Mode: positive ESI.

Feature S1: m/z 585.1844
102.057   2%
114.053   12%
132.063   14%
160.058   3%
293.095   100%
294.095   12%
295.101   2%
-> The ion is C20H33N4O16+. Likely class: Carboxylic acids and derivatives. Confidence 0.98. RT = 123 s

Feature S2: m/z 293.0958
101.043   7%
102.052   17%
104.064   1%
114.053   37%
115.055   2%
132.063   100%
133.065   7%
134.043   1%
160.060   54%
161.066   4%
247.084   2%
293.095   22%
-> Fragment formulas: 160.060 C6H10NO4+, 134.043 C4H8NO4+, 114.053 C5H8NO2+. Level 2: EDTA | C10H16N2O8 | [M+H]+ | N(CCN(CC(=O)O)CC(=O)O)(CC(=O)O)CC(=O)O Stereochemistry is not determined. Class: Organic acids and derivatives / Carboxylic acids and derivatives. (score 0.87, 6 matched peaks). RT = 116 s

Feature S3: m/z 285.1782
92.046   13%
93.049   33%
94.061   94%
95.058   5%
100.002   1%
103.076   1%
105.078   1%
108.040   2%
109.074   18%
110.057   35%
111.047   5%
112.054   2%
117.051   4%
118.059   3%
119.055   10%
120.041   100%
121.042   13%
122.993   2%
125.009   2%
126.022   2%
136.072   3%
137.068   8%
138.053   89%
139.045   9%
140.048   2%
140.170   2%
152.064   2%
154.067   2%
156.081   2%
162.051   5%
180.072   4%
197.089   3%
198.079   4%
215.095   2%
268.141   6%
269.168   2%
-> Oseltamivir carboxylate, CCC(CC)OC1C=C(C(=O)O)CC(N)C1NC(C)=O or a close isomer (C14H24N2O4, [M+H]+). Likely class: Carboxylic acids and derivatives. Confidence 0.98. RT = 229 s

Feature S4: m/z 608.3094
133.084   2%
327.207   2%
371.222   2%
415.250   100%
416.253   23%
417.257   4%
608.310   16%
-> C24H50NO16+; most likely C24H46O16 as [M+NH4]+. No structure assigned. Confidence 0.95. RT = 247 s.
Candidates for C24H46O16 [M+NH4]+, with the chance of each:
O=C(O)C1OC(OCCOCCOCCOCCOCCOCCOCCOCCOCCO)C(O)C(O)C1O (in silico): 19%
something else: 81%

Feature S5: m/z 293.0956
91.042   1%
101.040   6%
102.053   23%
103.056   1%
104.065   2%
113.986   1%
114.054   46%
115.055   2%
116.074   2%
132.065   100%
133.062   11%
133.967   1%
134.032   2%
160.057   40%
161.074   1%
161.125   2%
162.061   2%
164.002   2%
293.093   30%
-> Assigned ions: 133.062 C4H9N2O3+, 132.065 C5H10NO3+, 114.054 C5H8NO2+. C10H16N2O8, seen as [M+H]+; assigned to EDTA, O=C(O)CN(CCN(CC(=O)O)CC(=O)O)CC(=O)O. Likely class: Carboxylic acids and derivatives. Confidence 0.94. RT = 182 s.
Candidates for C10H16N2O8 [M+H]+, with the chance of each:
EDTA, O=C(O)CN(CCN(CC(=O)O)CC(=O)O)CC(=O)O: 94%
something else: 6%

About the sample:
Organism: Homo sapiens
Acquired on: micrOTOF-Q II
Preparation in this study: Venous blood extracted with acetonitrile-methanol (1:1); reverse phase C18 LC, electrospray positive mode on a micrOTOF-Q II.
Extract: acetonitrile-methanol (1:1)
Method: reverse phase C18, ESI positive, micrOTOF-Q II
Material: blood
Clinical group: COVID-19 (SARS-CoV-2), hospitalized
Title: Randomized clinical trial for the treatment of moderate to severe cases of the disease caused by the new coronavirus-2019 with chloroquine and placebo versus chloroquine and colchicine
Repository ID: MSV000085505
